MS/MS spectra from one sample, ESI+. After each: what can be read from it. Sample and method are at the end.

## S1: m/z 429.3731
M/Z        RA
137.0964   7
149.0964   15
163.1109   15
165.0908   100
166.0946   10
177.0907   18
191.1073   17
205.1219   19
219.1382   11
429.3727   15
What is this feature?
The ion is C29H49O2+. Retention 642 s.
Assigned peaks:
  m/z 137.0964 C9H13O+
  m/z 149.0964 C10H13O+
  m/z 163.1109 C11H15O+
  m/z 165.0908 C10H13O2+
  m/z 177.0907 C11H13O2+
  m/z 191.1073 C12H15O2+
  m/z 205.1219 C13H17O2+
  m/z 219.1382 C14H19O2+
  m/z 429.3727 C29H49O2+ precursor

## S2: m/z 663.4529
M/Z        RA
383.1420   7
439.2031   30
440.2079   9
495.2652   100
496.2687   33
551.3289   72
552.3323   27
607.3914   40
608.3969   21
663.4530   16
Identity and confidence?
[M+H]+, C42H63O4P, O(c1ccc(C(C)(C)C)cc1C(C)(C)C)P(=O)(Oc1ccc(C(C)(C)C)cc1C(C)(C)C)Oc1ccc(C(C)(C)C)cc1C(C)(C)C, Tris(2,4-di-tert-butylphenyl)phosphate [level 2]. Retention 709 s.
Assigned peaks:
  m/z 383.1420 C22H24O4P+
  m/z 439.2031 C26H32O4P+
  m/z 495.2652 C30H40O4P+
  m/z 551.3289 C34H48O4P+
  m/z 607.3914 C38H56O4P+
  m/z 608.3969 C38H57O4P+•
  m/z 663.4530 C42H64O4P+ precursor

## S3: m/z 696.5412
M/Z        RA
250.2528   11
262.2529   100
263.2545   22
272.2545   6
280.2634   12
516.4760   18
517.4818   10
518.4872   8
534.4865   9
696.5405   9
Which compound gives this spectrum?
Ion C40H74NO8+, likely [M+H]+ of C40H73NO8; structure open. Retention 597 s.
Assigned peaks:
  m/z 250.2528 C17H32N+
  m/z 262.2529 C18H32N+
  m/z 280.2634 C18H34NO+
  m/z 516.4760 C34H62NO2+
  m/z 517.4818 C31H65O5+
  m/z 534.4865 C34H64NO3+
  m/z 696.5405 C40H74NO8+ precursor

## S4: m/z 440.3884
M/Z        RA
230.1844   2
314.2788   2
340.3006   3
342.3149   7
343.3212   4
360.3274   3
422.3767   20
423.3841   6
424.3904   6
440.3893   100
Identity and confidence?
Ion formula probably C30H50NO+. Retention 437 s.
Candidates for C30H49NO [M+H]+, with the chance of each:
  CC(C)=CCCC(C)C1CCC2(C)C3=C(CCC12C)C1(C)CCC(=NO)C(C)(C)C1CC3 (21%)
  CCC=CCC=CCC=CCCCCCCCCCCCCCCCc1ccc(C=O)[nH]1 (9%)
  C=C(C)C1CCC2(C)CCC3(C)C(CCC4C5(C)CCC(=NO)C(C)(C)C5CCC43C)C12 (3%)
  C=C(CCC(C)C1CCN=C2C3=C(CCC21C)C1(C)CCC(O)C(C)(C)C1CC3)C(C)C (3%)
  something else (64%)
Assigned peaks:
  m/z 340.3006 C24H38N+
  m/z 342.3149 C24H40N+
  m/z 343.3212 C24H41N+•
  m/z 360.3274 C24H42NO+
  m/z 422.3767 C30H48N+
  m/z 423.3841 C30H49N+•
  m/z 440.3893 C30H50NO+ precursor

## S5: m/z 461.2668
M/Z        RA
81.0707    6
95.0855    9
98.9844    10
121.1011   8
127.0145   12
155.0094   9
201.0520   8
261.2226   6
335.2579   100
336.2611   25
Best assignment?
Ion C23H42O7P+, likely [M+H]+ of C23H41O7P; structure open. Retention 425 s.
Candidates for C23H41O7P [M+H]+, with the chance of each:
  CCC=CCC=CCC=CCCCCCCCC(=O)OCC(O)COP(=O)(O)OCC (44%)
  CCC=CCC=CCC=CCCCCCCCC(=O)OC(CO)COP(=O)(O)OCC (in silico) (4%)
  something else (52%)
Assigned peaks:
  m/z 81.0707 C6H9+
  m/z 95.0855 C7H11+
  m/z 98.9844 H4O4P+
  m/z 121.1011 C9H13+
  m/z 127.0145 C2H8O4P+
  m/z 155.0094 C3H8O5P+
  m/z 201.0520 C5H14O6P+
  m/z 335.2579 C21H35O3+

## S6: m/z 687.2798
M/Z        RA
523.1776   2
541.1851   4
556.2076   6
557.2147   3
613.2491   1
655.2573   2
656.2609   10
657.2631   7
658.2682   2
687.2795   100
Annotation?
Unknown. Retention 550 s.

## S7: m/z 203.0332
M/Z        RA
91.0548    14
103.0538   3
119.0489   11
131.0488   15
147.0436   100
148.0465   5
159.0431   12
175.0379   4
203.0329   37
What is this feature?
The ion is C11H7O4+. Likely class: Coumarins and derivatives. Retention 333 s.
Assigned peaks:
  m/z 119.0489 C8H7O+
  m/z 131.0488 C9H7O+
  m/z 147.0436 C9H7O2+
  m/z 159.0431 C10H7O2+
  m/z 203.0329 C11H7O4+ precursor

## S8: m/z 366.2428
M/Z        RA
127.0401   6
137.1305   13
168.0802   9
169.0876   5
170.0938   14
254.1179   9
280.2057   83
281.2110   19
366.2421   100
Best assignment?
No confident match or formula. Retention 353 s.

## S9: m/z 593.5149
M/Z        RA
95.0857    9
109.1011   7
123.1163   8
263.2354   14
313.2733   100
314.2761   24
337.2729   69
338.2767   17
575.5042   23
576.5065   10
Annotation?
Ion C37H69O5+, likely [M+H]+ of C37H68O5; structure open. Likely class: Glycerolipids. Retention 637 s.
Assigned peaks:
  m/z 95.0857 C7H11+
  m/z 109.1011 C8H13+
  m/z 123.1163 C9H15+
  m/z 263.2354 C18H31O+
  m/z 313.2733 C19H37O3+
  m/z 337.2729 C21H37O3+
  m/z 575.5042 C37H67O4+

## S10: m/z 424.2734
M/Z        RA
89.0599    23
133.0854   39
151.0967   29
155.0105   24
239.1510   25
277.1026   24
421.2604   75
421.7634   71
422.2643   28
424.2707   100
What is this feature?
No annotation. Retention 466 s.

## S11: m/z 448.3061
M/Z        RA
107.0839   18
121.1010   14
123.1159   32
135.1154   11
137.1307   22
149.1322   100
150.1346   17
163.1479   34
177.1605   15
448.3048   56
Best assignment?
The ion is C26H42NO5+. Retention 475 s.
Assigned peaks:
  m/z 121.1010 C9H13+
  m/z 123.1159 C9H15+
  m/z 149.1322 C11H17+
  m/z 163.1479 C12H19+
  m/z 448.3048 C26H42NO5+ precursor

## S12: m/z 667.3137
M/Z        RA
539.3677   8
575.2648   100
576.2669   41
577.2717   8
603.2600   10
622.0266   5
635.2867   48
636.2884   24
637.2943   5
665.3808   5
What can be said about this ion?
Ion C38H43N4O7+, likely [M+H]+ of C38H42N4O7; structure open. Likely class: Tetrapyrroles and derivatives. Retention 537 s.
Assigned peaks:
  m/z 575.2648 C35H35N4O4+
  m/z 603.2600 C36H35N4O5+
  m/z 635.2867 C37H39N4O6+

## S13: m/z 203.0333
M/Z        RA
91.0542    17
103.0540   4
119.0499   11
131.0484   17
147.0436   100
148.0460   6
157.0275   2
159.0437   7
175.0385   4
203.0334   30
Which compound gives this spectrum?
Ion C11H7O4+, likely [M+H]+ of C11H6O4; structure open. Likely class: Coumarins and derivatives. Retention 482 s.
Candidates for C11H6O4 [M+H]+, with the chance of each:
  Xanthotoxol, O=c1ccc2cc3ccoc3c(O)c2o1 (30%)
  Bergaptol, O=c1ccc2c(O)c3ccoc3cc2o1 (8%)
  something else (62%)
Assigned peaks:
  m/z 119.0499 C8H7O+
  m/z 131.0484 C9H7O+
  m/z 147.0436 C9H7O2+
  m/z 159.0437 C10H7O2+
  m/z 175.0385 C10H7O3+
  m/z 203.0334 C11H7O4+ precursor

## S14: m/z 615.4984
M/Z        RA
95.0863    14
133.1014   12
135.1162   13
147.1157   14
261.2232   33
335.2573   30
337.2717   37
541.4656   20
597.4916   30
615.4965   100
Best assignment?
Ion formula probably C39H67O5+. Retention 597 s.
Assigned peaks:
  m/z 95.0863 C7H11+
  m/z 133.1014 C10H13+
  m/z 135.1162 C10H15+
  m/z 147.1157 C11H15+
  m/z 335.2573 C21H35O3+
  m/z 337.2717 C21H37O3+
  m/z 615.4965 C39H67O5+ precursor

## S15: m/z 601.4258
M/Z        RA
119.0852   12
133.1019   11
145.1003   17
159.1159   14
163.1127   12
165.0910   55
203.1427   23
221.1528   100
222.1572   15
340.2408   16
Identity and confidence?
The ion is C40H57O4+. Likely class: Prenol lipids. Retention 548 s.
Assigned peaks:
  m/z 119.0852 C9H11+
  m/z 133.1019 C10H13+
  m/z 145.1003 C11H13+
  m/z 159.1159 C12H15+
  m/z 165.0910 C10H13O2+
  m/z 203.1427 C14H19O+
  m/z 221.1528 C14H21O2+
  m/z 340.2408 C23H32O2+•

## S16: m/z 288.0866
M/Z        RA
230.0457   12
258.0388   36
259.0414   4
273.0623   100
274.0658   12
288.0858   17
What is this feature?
Ion C15H14NO5+, likely [M+H]+ of C15H13NO5; structure open. Retention 289 s.
Assigned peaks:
  m/z 230.0457 C12H8NO4+
  m/z 258.0388 C13H8NO5+
  m/z 273.0623 C14H11NO5+•
  m/z 288.0858 C15H14NO5+ precursor

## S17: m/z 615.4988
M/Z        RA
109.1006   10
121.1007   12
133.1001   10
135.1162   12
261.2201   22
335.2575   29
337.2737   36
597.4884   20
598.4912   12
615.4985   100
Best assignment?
Ion formula probably C39H67O5+. Retention 629 s.
Assigned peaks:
  m/z 109.1006 C8H13+
  m/z 121.1007 C9H13+
  m/z 133.1001 C10H13+
  m/z 135.1162 C10H15+
  m/z 261.2201 C18H29O+
  m/z 335.2575 C21H35O3+
  m/z 337.2737 C21H37O3+
  m/z 597.4884 C39H65O4+
  m/z 598.4912 C39H66O4+•
  m/z 615.4985 C39H67O5+ precursor

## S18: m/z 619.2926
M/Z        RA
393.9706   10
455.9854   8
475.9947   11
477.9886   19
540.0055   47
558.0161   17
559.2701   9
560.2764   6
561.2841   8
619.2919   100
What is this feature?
Not annotated. Retention 578 s.

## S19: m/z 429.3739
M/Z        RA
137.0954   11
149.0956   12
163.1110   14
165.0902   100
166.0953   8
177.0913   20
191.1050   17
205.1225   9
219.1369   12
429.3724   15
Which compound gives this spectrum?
The ion is C29H49O2+. Retention 632 s.
Candidates, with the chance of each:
  Cc1c(C)c2c(c(C)c1O)C=CC(C)(CCCC(C)CCCC(C)CCCC(C)C)O2 as [M+H]+ (12%)
  Tocopherylquinone, CC1=C(C)C(=O)C(CCC(C)(O)CCCC(C)CCCC(C)CCCC(C)C)=C(C)C1=O as [M+H-H2O]+ (9%)
  Cc1c(C)c2c(c(C)c1O)CCC(C)(CCCC(C)CCCC(C)CCCC(C)(C)O)O2 as [M+H-H2O]+ (4%)
  13-hydroxy-alpha-tocopherol, Cc1c(C)c2c(c(C)c1O)CCC(C)(CCCC(C)CCCC(C)CCCC(C)CO)O2 as [M+H-H2O]+ (3%)
  something else (72%)
Assigned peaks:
  m/z 137.0954 C9H13O+
  m/z 149.0956 C10H13O+
  m/z 163.1110 C11H15O+
  m/z 165.0902 C10H13O2+
  m/z 177.0913 C11H13O2+
  m/z 205.1225 C13H17O2+
  m/z 219.1369 C14H19O2+
  m/z 429.3724 C29H49O2+ precursor

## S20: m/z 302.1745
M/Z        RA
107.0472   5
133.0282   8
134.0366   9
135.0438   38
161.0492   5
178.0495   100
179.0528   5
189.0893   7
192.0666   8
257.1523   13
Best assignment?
Ion C18H24NO3+, likely [M+H]+ of C18H23NO3; structure open. Likely class: Prenol lipids. Retention 400 s.
Assigned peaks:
  m/z 133.0282 C8H5O2+
  m/z 135.0438 C8H7O2+
  m/z 178.0495 C9H8NO3+
  m/z 257.1523 C17H21O2+

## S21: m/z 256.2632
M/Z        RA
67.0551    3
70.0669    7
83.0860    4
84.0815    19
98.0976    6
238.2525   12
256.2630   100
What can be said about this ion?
Ion C16H34NO+, likely [M+H]+ of C16H33NO; structure open. Retention 551 s.
Assigned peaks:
  m/z 83.0860 C6H11+
  m/z 84.0815 C5H10N+
  m/z 238.2525 C16H32N+
  m/z 256.2630 C16H34NO+ precursor

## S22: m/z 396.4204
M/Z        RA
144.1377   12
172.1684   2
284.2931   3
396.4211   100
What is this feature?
The ion is C26H54NO+. Retention 652 s.
Assigned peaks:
  m/z 144.1377 C8H18NO+
  m/z 172.1684 C10H22NO+
  m/z 284.2931 C18H38NO+
  m/z 396.4211 C26H54NO+ precursor

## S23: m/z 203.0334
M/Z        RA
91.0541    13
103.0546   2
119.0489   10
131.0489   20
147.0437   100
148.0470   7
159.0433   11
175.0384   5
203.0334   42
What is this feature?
The ion is C11H7O4+. Retention 403 s.
Assigned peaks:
  m/z 119.0489 C8H7O+
  m/z 131.0489 C9H7O+
  m/z 147.0437 C9H7O2+
  m/z 159.0433 C10H7O2+
  m/z 175.0384 C10H7O3+
  m/z 203.0334 C11H7O4+ precursor

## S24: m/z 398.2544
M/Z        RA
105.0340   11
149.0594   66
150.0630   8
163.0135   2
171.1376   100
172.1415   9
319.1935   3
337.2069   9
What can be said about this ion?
Ion C21H36NO6+, likely [M+NH4]+ of C21H32O6; structure open. Likely class: Benzene and substituted derivatives. Retention 461 s.
Candidates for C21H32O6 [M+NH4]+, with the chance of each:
  2-[2-[2-(2-ethylhexanoyloxy)ethoxy]ethoxy]ethyl benzoate, CCCCC(CC)C(=O)OCCOCCOCCOC(=O)c1ccccc1 (47%)
  something else (53%)
Assigned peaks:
  m/z 105.0340 C7H5O+
  m/z 149.0594 C9H9O2+
  m/z 171.1376 C10H19O2+

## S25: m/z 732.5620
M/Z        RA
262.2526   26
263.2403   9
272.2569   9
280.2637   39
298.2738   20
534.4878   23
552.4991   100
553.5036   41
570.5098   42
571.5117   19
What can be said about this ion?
Ion C40H78NO10+, likely [M+H]+ of C40H77NO10; structure open. Likely class: Sphingolipids. Retention 579 s.
Assigned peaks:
  m/z 262.2526 C18H32N+
  m/z 272.2569 C16H34NO2+
  m/z 280.2637 C18H34NO+
  m/z 298.2738 C18H36NO2+
  m/z 534.4878 C34H64NO3+
  m/z 552.4991 C34H66NO4+
  m/z 570.5098 C34H68NO5+

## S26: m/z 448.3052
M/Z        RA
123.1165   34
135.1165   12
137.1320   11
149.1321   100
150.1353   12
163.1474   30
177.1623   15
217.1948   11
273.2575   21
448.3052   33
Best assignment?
The ion is C26H42NO5+. Retention 480 s.
Assigned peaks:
  m/z 123.1165 C9H15+
  m/z 135.1165 C10H15+
  m/z 137.1320 C10H17+
  m/z 149.1321 C11H17+
  m/z 163.1474 C12H19+
  m/z 217.1948 C16H25+
  m/z 273.2575 C20H33+
  m/z 448.3052 C26H42NO5+ precursor

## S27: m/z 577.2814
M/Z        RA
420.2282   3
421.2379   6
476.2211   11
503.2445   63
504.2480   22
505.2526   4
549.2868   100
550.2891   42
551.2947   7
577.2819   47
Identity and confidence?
No confident match or formula. Retention 593 s.

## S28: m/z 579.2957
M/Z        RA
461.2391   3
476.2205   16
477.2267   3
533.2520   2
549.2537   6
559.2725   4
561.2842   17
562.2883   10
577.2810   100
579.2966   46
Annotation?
Unassigned. Retention 559 s.

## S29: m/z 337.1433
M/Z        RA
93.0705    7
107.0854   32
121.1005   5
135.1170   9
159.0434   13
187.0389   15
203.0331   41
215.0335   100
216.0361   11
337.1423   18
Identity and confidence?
The ion is C21H21O4+. Retention 405 s.
Assigned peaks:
  m/z 93.0705 C7H9+
  m/z 107.0854 C8H11+
  m/z 121.1005 C9H13+
  m/z 135.1170 C10H15+
  m/z 159.0434 C10H7O2+
  m/z 187.0389 C11H7O3+
  m/z 203.0331 C11H7O4+
  m/z 215.0335 C12H7O4+
  m/z 337.1423 C21H21O4+ precursor

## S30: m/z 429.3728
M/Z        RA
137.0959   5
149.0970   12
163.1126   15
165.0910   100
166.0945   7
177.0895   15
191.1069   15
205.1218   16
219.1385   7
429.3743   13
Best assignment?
The ion is C29H49O2+. Retention 634 s.
Candidates, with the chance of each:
  Cc1c(C)c2c(c(C)c1O)C=CC(C)(CCCC(C)CCCC(C)CCCC(C)C)O2 as [M+H]+ (12%)
  Tocopherylquinone, CC1=C(C)C(=O)C(CCC(C)(O)CCCC(C)CCCC(C)CCCC(C)C)=C(C)C1=O as [M+H-H2O]+ (9%)
  Cc1c(C)c2c(c(C)c1O)CCC(C)(CCCC(C)CCCC(C)CCCC(C)(C)O)O2 as [M+H-H2O]+ (4%)
  13-hydroxy-alpha-tocopherol, Cc1c(C)c2c(c(C)c1O)CCC(C)(CCCC(C)CCCC(C)CCCC(C)CO)O2 as [M+H-H2O]+ (3%)
  something else (72%)
Assigned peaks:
  m/z 137.0959 C9H13O+
  m/z 165.0910 C10H13O2+
  m/z 191.1069 C12H15O2+
  m/z 205.1218 C13H17O2+
  m/z 219.1385 C14H19O2+
  m/z 429.3743 C29H49O2+ precursor

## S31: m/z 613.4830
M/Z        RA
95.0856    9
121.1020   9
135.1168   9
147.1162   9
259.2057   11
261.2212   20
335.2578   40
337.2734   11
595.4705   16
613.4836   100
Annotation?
The ion is C39H65O5+. Retention 608 s.
Assigned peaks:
  m/z 95.0856 C7H11+
  m/z 135.1168 C10H15+
  m/z 147.1162 C11H15+
  m/z 259.2057 C18H27O+
  m/z 261.2212 C18H29O+
  m/z 335.2578 C21H35O3+
  m/z 337.2734 C21H37O3+
  m/z 595.4705 C39H63O4+
  m/z 613.4836 C39H65O5+ precursor

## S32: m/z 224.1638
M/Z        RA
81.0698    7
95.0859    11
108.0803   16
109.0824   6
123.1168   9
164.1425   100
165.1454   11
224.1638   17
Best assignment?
Ion C13H22NO2+, likely [M+H]+ of C13H21NO2; structure open. Retention 371 s.
Assigned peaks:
  m/z 81.0698 C6H9+
  m/z 95.0859 C7H11+
  m/z 108.0803 C7H10N+
  m/z 123.1168 C9H15+
  m/z 164.1425 C11H18N+
  m/z 224.1638 C13H22NO2+ precursor

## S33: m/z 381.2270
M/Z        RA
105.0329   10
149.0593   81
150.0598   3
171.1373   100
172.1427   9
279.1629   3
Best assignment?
Ion C21H33O6+, likely [M+H]+ of C21H32O6; structure open. Retention 461 s.
Candidates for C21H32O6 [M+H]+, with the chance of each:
  2-[2-(2-octanoyloxyethoxy)ethoxy]ethyl benzoate, CCCCCCCC(=O)OCCOCCOCCOC(=O)c1ccccc1 (46%)
  2-[2-[2-(2-ethylhexanoyloxy)ethoxy]ethoxy]ethyl benzoate, CCCCC(CC)C(=O)OCCOCCOCCOC(=O)c1ccccc1 (6%)
  something else (48%)
Assigned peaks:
  m/z 105.0329 C7H5O+
  m/z 149.0593 C9H9O2+
  m/z 171.1373 C10H19O2+

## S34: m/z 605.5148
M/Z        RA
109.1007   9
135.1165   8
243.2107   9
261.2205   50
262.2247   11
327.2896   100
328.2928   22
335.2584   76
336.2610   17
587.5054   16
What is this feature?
Ion C38H69O5+, likely [M+H]+ of C38H68O5; structure open. Retention 630 s.
Assigned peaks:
  m/z 109.1007 C8H13+
  m/z 135.1165 C10H15+
  m/z 243.2107 C18H27+
  m/z 261.2205 C18H29O+
  m/z 327.2896 C20H39O3+
  m/z 335.2584 C21H35O3+
  m/z 587.5054 C38H67O4+

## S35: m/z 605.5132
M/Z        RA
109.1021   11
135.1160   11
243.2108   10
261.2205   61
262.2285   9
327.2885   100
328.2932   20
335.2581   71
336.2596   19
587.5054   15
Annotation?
Ion C38H69O5+, likely [M+H]+ of C38H68O5; structure open. Retention 626 s.
Assigned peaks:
  m/z 135.1160 C10H15+
  m/z 243.2108 C18H27+
  m/z 261.2205 C18H29O+
  m/z 327.2885 C20H39O3+
  m/z 335.2581 C21H35O3+
  m/z 587.5054 C38H67O4+

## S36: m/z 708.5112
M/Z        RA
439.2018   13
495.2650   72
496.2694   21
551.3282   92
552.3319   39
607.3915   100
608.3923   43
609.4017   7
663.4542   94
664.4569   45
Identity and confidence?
No annotation. Retention 708 s.

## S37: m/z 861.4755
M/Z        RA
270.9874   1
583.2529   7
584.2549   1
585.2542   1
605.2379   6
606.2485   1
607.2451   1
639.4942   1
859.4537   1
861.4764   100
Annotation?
No annotation. Retention 691 s.

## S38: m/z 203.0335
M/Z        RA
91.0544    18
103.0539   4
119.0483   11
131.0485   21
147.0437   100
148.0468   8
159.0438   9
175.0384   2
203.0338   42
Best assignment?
Ion C11H7O4+, likely [M+H]+ of C11H6O4; structure open. Retention 480 s.
Candidates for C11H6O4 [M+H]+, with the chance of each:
  Xanthotoxol, O=c1ccc2cc3ccoc3c(O)c2o1 (30%)
  Bergaptol, O=c1ccc2c(O)c3ccoc3cc2o1 (8%)
  something else (62%)
Assigned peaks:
  m/z 103.0539 C8H7+
  m/z 119.0483 C8H7O+
  m/z 131.0485 C9H7O+
  m/z 147.0437 C9H7O2+
  m/z 159.0438 C10H7O2+
  m/z 203.0338 C11H7O4+ precursor

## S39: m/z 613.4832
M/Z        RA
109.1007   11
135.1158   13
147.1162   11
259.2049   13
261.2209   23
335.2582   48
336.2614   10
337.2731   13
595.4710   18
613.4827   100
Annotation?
The ion is C39H65O5+. Retention 577 s.
Assigned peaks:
  m/z 109.1007 C8H13+
  m/z 135.1158 C10H15+
  m/z 147.1162 C11H15+
  m/z 259.2049 C18H27O+
  m/z 261.2209 C18H29O+
  m/z 335.2582 C21H35O3+
  m/z 337.2731 C21H37O3+
  m/z 595.4710 C39H63O4+
  m/z 613.4827 C39H65O5+ precursor

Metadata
Source given for the study: food metagenome
Mass spectrometer: maXis
Study design: Global FoodOmics survey of fruit and vegetable metabolomes from many different foods, extracted with ethanol and profiled by untargeted LC-MS/MS. Each food item is a separate sample, with blanks and a standard mix as controls.
Preparation in this study: Standard ethanol extraction; C18 reversed-phase UHPLC; Bruker maXis Impact QTOF, positive polarity data-dependent LC-MS/MS.
Extract: ethanol
Method: dilution 1x
Material: lime leaf
Dataset: GFOP - Food - Plate16 fruit/veg
Keywords: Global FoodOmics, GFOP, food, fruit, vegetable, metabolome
